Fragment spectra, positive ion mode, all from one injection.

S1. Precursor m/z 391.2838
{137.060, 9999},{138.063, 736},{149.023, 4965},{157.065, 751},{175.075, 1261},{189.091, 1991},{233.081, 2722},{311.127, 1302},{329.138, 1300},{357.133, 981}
The ion is C24H39O4+. Confidence 0.98. It comes off at 3.1 min.
Assigned peaks: 189.091 = C12H13O2+ | 175.075 = C11H11O2+ | 157.065 = C11H9O+ | 149.023 = C8H5O3+ | 137.060 = C8H9O2+

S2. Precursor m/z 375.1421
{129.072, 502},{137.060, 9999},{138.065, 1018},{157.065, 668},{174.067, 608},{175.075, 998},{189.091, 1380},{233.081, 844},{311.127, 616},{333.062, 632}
[M+H]+ of C20H22O7. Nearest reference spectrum Nortrachelogenin, COc1cc(CC2COC(=O)C2(O)Cc2ccc(O)c(OC)c2)ccc1O; the fit is partial, so an isomer is as likely. Compound class: Lignans, neolignans and related compounds > Furanoid lignans. It comes off at 3.1 min.
Assigned peaks: 311.127 = C19H19O4+ | 233.081 = C13H13O4+ | 189.091 = C12H13O2+ | 175.075 = C11H11O2+ | 157.065 = C11H9O+ | 137.060 = C8H9O2+

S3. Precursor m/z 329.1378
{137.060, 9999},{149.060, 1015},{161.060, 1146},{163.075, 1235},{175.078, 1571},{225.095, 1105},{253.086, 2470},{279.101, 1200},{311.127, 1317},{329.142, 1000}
The ion is C19H21O5+. Confidence 0.98. It comes off at 3.1 min.
Assigned peaks: 329.142 = C19H21O5+ (precursor) | 311.127 = C19H19O4+ | 279.101 = C18H15O3+ | 253.086 = C16H13O3+ | 163.075 = C10H11O2+ | 161.060 = C10H9O2+ | 149.060 = C9H9O2+ | 137.060 = C8H9O2+

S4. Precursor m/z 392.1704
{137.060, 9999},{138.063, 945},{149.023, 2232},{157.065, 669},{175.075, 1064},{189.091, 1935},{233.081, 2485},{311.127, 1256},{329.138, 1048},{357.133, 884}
Level 3: C20H22O7 | [M+NH4]+ | Nortrachelogenin or isomer | COc1cc(CC2COC(=O)C2(O)Cc2ccc(O)c(OC)c2)ccc1O. Compound class: Furanoid lignans. It comes off at 3.2 min.
Assigned peaks: 357.133 = C20H21O6+ | 329.138 = C19H21O5+ | 311.127 = C19H19O4+ | 233.081 = C13H13O4+ | 189.091 = C12H13O2+ | 175.075 = C11H11O2+ | 157.065 = C11H9O+ | 137.060 = C8H9O2+

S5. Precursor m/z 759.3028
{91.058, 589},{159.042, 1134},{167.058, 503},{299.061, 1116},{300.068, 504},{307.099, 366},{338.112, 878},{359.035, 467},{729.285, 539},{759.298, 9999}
No annotation. It comes off at 3.3 min.

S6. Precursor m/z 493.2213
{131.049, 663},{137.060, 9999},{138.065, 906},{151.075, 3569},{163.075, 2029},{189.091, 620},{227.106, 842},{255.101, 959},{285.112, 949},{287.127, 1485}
Best ion formula, uncertain: C29H33O7+. Confidence 0.81. It comes off at 3.3 min.
Assigned peaks: 287.127 = C17H19O4+ | 285.112 = C17H17O4+ | 255.101 = C16H15O3+ | 227.106 = C15H15O2+ | 189.091 = C12H13O2+ | 163.075 = C10H11O2+ | 151.075 = C9H11O2+ | 137.060 = C8H9O2+ | 131.049 = C9H7O+

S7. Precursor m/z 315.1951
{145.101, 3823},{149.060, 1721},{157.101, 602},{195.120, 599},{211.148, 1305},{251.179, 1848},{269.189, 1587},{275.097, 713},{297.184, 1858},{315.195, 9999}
The ion is C20H27O3+. Class: Prenol lipids. Confidence 1.00. It comes off at 3.3 min.
Assigned peaks: 315.195 = C20H27O3+ (precursor) | 297.184 = C20H25O2+ | 269.189 = C19H25O+ | 251.179 = C19H23+ | 211.148 = C16H19+ | 157.101 = C12H13+ | 149.060 = C9H9O2+ | 145.101 = C11H13+

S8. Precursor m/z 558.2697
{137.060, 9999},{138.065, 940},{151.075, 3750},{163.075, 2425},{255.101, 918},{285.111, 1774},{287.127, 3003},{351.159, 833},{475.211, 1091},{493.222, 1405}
Likely formula C30H36O9 ([M+NH4]+, ion C30H40NO9+). Confidence 0.97. It comes off at 3.3 min.
Assigned peaks: 493.222 = C29H33O7+ | 475.211 = C29H31O6+ | 351.159 = C22H23O4+ | 287.127 = C17H19O4+ | 285.111 = C17H17O4+ | 255.101 = C16H15O3+ | 163.075 = C10H11O2+ | 151.075 = C9H11O2+ | 137.060 = C8H9O2+
Possible structures for C30H36O9 [M+NH4]+ (probability): 21% COc1cc(CC(CO)C(CO)Cc2cc(OC)c3c(c2)C(CO)C(c2ccc(O)c(OC)c2)O3)ccc1O | 79% other

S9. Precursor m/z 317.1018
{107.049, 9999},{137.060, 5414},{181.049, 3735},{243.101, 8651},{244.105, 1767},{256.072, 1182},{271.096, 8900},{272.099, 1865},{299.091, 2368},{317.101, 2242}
Likely formula C17H16O6 ([M+H]+, ion C17H17O6+). Confidence 1.00. It comes off at 3.4 min.
Assigned peaks: 317.101 = C17H17O6+ (precursor) | 299.091 = C17H15O5+ | 271.096 = C16H15O4+ | 256.072 = C15H12O4+• | 243.101 = C15H15O3+ | 181.049 = C9H9O4+ | 137.060 = C8H9O2+ | 107.049 = C7H7O+
Possible structures for C17H16O6 [M+H]+ (probability): 6% 6-Methyl-7-O-methylaromadendrin, COc1cc2c(c(O)c1C)C(=O)C(O)C(c1ccc(O)cc1)O2 | 5% COc1cc(OC)c2c(c1)OC(O)(Cc1ccc(O)cc1)C2=O (in silico) | 3% UNII-2NV2ISC8M2, COc1cc(OC)c2c(c1)OC(c1ccc(O)cc1)C(O)C2=O | 86% other

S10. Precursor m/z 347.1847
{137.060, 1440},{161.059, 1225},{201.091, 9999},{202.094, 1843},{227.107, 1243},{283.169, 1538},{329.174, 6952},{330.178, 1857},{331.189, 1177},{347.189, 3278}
The ion is C20H27O5+. Class: Prenol lipids. Confidence 1.00. It comes off at 3.4 min.
Assigned peaks: 347.189 = C20H27O5+ (precursor) | 329.174 = C20H25O4+ | 283.169 = C19H23O2+ | 227.107 = C15H15O2+ | 201.091 = C13H13O2+ | 161.059 = C10H9O2+ | 137.060 = C8H9O2+

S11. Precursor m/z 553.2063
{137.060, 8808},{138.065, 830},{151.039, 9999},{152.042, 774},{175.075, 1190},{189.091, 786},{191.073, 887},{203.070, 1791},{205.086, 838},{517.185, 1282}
Likely formula C30H32O10 ([M+H]+, ion C30H33O10+). Confidence 0.92. It comes off at 3.4 min.
Assigned peaks: 517.185 = C30H29O8+ | 205.086 = C12H13O3+ | 203.070 = C12H11O3+ | 189.091 = C12H13O2+ | 175.075 = C11H11O2+ | 151.039 = C8H7O3+ | 137.060 = C8H9O2+

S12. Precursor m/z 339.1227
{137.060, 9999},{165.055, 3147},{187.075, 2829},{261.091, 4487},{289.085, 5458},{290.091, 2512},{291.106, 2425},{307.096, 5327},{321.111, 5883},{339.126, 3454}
The ion is C20H19O5+. Confidence 1.00. It comes off at 3.4 min.
Assigned peaks: 339.126 = C20H19O5+ (precursor) | 321.111 = C20H17O4+ | 307.096 = C19H15O4+ | 289.085 = C19H13O3+ | 261.091 = C18H13O2+ | 187.075 = C12H11O2+ | 165.055 = C9H9O3+ | 137.060 = C8H9O2+

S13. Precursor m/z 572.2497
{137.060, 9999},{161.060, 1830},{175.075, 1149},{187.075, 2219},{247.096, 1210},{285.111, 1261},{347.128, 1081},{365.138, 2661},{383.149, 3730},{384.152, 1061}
Likely formula C30H34O10 ([M+NH4]+, ion C30H38NO10+). Confidence 0.99. It comes off at 3.5 min.
Assigned peaks: 383.149 = C22H23O6+ | 365.138 = C22H21O5+ | 347.128 = C22H19O4+ | 285.111 = C17H17O4+ | 247.096 = C14H15O4+ | 187.075 = C12H11O2+ | 175.075 = C11H11O2+ | 161.060 = C10H9O2+ | 137.060 = C8H9O2+

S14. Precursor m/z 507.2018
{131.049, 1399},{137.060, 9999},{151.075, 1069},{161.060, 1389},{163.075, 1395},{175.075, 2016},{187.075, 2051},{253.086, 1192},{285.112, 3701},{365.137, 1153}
Likely formula C29H30O8 ([M+H]+, ion C29H31O8+). Confidence 0.91. It comes off at 3.5 min.
Assigned peaks: 365.137 = C22H21O5+ | 285.112 = C17H17O4+ | 253.086 = C16H13O3+ | 187.075 = C12H11O2+ | 175.075 = C11H11O2+ | 163.075 = C10H11O2+ | 161.060 = C10H9O2+ | 151.075 = C9H11O2+ | 137.060 = C8H9O2+ | 131.049 = C9H7O+

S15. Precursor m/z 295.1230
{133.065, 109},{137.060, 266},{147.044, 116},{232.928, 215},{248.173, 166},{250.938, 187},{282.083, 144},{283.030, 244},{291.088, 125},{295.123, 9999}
Not annotated. It comes off at 3.5 min.

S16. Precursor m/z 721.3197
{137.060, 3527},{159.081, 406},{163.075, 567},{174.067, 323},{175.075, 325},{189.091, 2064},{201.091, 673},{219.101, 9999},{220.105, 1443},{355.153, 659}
The ion is C40H49O12+. Confidence 1.00. It comes off at 3.5 min.
Assigned peaks: 355.153 = C21H23O5+ | 219.101 = C13H15O3+ | 201.091 = C13H13O2+ | 189.091 = C12H13O2+ | 163.075 = C10H11O2+ | 159.081 = C11H11O+ | 137.060 = C8H9O2+
Possible structures for C20H24O6 [2M+H]+ (probability): 30% Isolariciresinol, COc1cc(C2c3cc(O)c(OC)cc3CC(CO)C2CO)ccc1O | 70% other

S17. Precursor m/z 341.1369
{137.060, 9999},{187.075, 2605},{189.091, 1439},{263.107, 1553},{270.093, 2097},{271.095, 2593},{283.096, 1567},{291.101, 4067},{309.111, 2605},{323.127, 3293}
The ion is C20H21O5+. Confidence 1.00. It comes off at 3.5 min.
Assigned peaks: 323.127 = C20H19O4+ | 309.111 = C19H17O4+ | 291.101 = C19H15O3+ | 283.096 = C17H15O4+ | 263.107 = C18H15O2+ | 189.091 = C12H13O2+ | 187.075 = C12H11O2+ | 137.060 = C8H9O2+
Possible structures for C20H22O6 [M+H-H2O]+ (probability): 34% pinoresinol, COc1cc(C2OCC3C(c4ccc(O)c(OC)c4)OCC23)ccc1O | 3% Dehydrodiconiferyl alcohol, COc1cc(C2Oc3c(OC)cc(C=CCO)cc3C2CO)ccc1O | 63% other

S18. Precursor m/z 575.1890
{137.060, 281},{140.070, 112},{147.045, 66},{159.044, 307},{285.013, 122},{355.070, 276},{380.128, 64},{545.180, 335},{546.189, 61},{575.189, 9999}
The ion is C30H32NaO10+. Another ion of the same compound would help confirm this. Confidence 0.92. It comes off at 3.5 min.
Assigned peaks: 575.189 = C30H32NaO10+ (precursor) | 546.189 = C29H31NaO9+• | 545.180 = C29H30NaO9+ | 159.044 = C10H7O2+ | 137.060 = C8H9O2+

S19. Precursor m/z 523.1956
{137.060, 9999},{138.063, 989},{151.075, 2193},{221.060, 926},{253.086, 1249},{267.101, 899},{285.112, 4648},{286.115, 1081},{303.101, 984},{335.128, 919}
Likely formula C29H30O9 ([M+H]+, ion C29H31O9+). Confidence 0.94. It comes off at 3.6 min.
Assigned peaks: 335.128 = C21H19O4+ | 303.101 = C20H15O3+ | 285.112 = C17H17O4+ | 267.101 = C17H15O3+ | 253.086 = C16H13O3+ | 221.060 = C15H9O2+ | 151.075 = C9H11O2+ | 137.060 = C8H9O2+

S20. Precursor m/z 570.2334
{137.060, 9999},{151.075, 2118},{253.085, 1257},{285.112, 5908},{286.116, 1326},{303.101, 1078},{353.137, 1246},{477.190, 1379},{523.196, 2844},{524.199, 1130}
Likely formula C30H32O10 ([M+NH4]+, ion C30H36NO10+). Confidence 0.99. It comes off at 3.6 min.
Assigned peaks: 523.196 = C29H31O9+ | 477.190 = C28H29O7+ | 353.137 = C21H21O5+ | 303.101 = C20H15O3+ | 285.112 = C17H17O4+ | 253.085 = C16H13O3+ | 151.075 = C9H11O2+ | 137.060 = C8H9O2+

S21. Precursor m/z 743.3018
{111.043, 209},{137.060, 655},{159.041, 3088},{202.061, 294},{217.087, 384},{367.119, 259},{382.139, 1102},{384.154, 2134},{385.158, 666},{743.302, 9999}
The ion is C40H48NaO12+. Another ion of the same compound would help confirm this. Confidence 0.98. It comes off at 3.7 min.
Assigned peaks: 743.302 = C40H48NaO12+ (precursor) | 384.154 = C20H25NaO6+• | 382.139 = C20H23NaO6+• | 367.119 = C21H19O6+ | 217.087 = C13H13O3+ | 159.041 = C8H8NaO2+ | 137.060 = C8H9O2+

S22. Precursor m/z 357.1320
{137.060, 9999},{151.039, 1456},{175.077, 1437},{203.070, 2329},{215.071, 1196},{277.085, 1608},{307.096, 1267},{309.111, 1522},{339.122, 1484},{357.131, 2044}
The ion is C20H21O6+. Confidence 1.00. It comes off at 3.7 min.
Assigned peaks: 357.131 = C20H21O6+ (precursor) | 339.122 = C20H19O5+ | 307.096 = C19H15O4+ | 277.085 = C18H13O3+ | 215.071 = C13H11O3+ | 203.070 = C12H11O3+ | 151.039 = C8H7O3+ | 137.060 = C8H9O2+
Possible structures (probability): 27% Pluviatilol, COc1cc(C2OCC3C(c4ccc5c(c4)OCO5)OCC23)ccc1O as [M+H]+ | 23% 6-hydroxypinoresinol, COc1cc(C2OCC3C2COC3(O)c2ccc(O)c(OC)c2)ccc1O as [M+H-H2O]+ | 9% 4alpha-hydroxypinoresinol, COc1cc(C2OC(O)C3C(c4ccc(O)c(OC)c4)OCC23)ccc1O as [M+H-H2O]+ | 4% COc1cc(C2OCC3C2=COC3c2ccc(O)c(OC)c2)ccc1O as [M+H]+ (in silico) | 37% other

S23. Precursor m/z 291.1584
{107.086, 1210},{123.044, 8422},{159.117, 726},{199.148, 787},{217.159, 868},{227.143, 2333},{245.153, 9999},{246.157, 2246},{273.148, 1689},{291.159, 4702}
The ion is C17H23O4+. Confidence 0.99. It comes off at 3.7 min.
Assigned peaks: 291.159 = C17H23O4+ (precursor) | 273.148 = C17H21O3+ | 245.153 = C16H21O2+ | 227.143 = C16H19O+ | 217.159 = C15H21O+ | 199.148 = C15H19+ | 159.117 = C12H15+ | 123.044 = C7H7O2+ | 107.086 = C8H11+

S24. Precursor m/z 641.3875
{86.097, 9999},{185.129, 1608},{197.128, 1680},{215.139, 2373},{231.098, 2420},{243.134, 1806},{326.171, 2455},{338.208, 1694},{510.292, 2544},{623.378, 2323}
Likely formula C30H52N6O9 ([M+H]+, ion C30H53N6O9+). Class: Carboxylic acids and derivatives. Confidence 0.97. It comes off at 3.7 min.
Assigned peaks: 623.378 = C30H51N6O8+ | 510.292 = C24H40N5O7+ | 338.208 = C17H28N3O4+ | 326.171 = C15H24N3O5+ | 243.134 = C11H19N2O4+ | 231.098 = C9H15N2O5+ | 215.139 = C10H19N2O3+ | 197.128 = C10H17N2O2+ | 185.129 = C9H17N2O2+ | 86.097 = C5H12N+

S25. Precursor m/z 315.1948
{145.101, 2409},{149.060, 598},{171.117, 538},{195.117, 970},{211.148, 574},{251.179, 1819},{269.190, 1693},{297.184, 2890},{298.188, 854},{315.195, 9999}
The ion is C20H27O3+. Class: Prenol lipids. Confidence 1.00. It comes off at 3.8 min.
Assigned peaks: 315.195 = C20H27O3+ (precursor) | 297.184 = C20H25O2+ | 269.190 = C19H25O+ | 251.179 = C19H23+ | 211.148 = C16H19+ | 195.117 = C15H15+ | 171.117 = C13H15+ | 149.060 = C9H9O2+ | 145.101 = C11H13+

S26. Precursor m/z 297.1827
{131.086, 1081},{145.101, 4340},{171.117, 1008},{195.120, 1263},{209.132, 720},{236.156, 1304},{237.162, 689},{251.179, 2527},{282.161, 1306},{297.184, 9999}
The ion is C20H25O2+. Confidence 1.00. It comes off at 3.8 min.
Assigned peaks: 297.184 = C20H25O2+ (precursor) | 282.161 = C19H22O2+• | 251.179 = C19H23+ | 236.156 = C18H20+• | 209.132 = C16H17+ | 171.117 = C13H15+ | 145.101 = C11H13+ | 131.086 = C10H11+

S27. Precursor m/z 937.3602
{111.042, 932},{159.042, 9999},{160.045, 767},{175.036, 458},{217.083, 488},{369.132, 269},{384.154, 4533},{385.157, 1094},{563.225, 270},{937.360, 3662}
Unknown. It comes off at 3.9 min.

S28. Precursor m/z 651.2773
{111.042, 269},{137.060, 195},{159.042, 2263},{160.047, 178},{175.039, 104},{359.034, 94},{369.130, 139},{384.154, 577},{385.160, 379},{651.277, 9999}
No annotation. It comes off at 4.0 min.

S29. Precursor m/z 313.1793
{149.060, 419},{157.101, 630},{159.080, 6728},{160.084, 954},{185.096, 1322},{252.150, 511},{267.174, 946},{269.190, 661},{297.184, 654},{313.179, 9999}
The ion is C20H25O3+. Class: Prenol lipids. Confidence 1.00. It comes off at 4.0 min.
Assigned peaks: 313.179 = C20H25O3+ (precursor) | 269.190 = C19H25O+ | 267.174 = C19H23O+ | 185.096 = C13H13O+ | 159.080 = C11H11O+ | 157.101 = C12H13+ | 149.060 = C9H9O2+

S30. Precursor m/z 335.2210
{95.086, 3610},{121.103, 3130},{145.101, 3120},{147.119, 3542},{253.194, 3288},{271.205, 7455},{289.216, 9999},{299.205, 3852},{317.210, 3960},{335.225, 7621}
Level 3: C20H30O4 | [M+H]+ | C=CC1(C)CC(O)C2(CCC3C(C)(C(=O)O)CCCC3(C)C2=O)C1 or isomer. Belongs to Organooxygen compounds. It comes off at 4.0 min.
Assigned peaks: 335.225 = C20H31O4+ (precursor) | 317.210 = C20H29O3+ | 289.216 = C19H29O2+ | 271.205 = C19H27O+ | 253.194 = C19H25+ | 145.101 = C11H13+

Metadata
Organism listed for the study: Homo sapiens
Instrument: Q Exactive
Preparation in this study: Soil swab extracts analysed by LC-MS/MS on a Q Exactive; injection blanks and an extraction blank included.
Health: pre rupture
Material: soil beneath corpse left hip
Time: 2 days since placement
Setting: pine forest
Treatment: corpse decomposition
Data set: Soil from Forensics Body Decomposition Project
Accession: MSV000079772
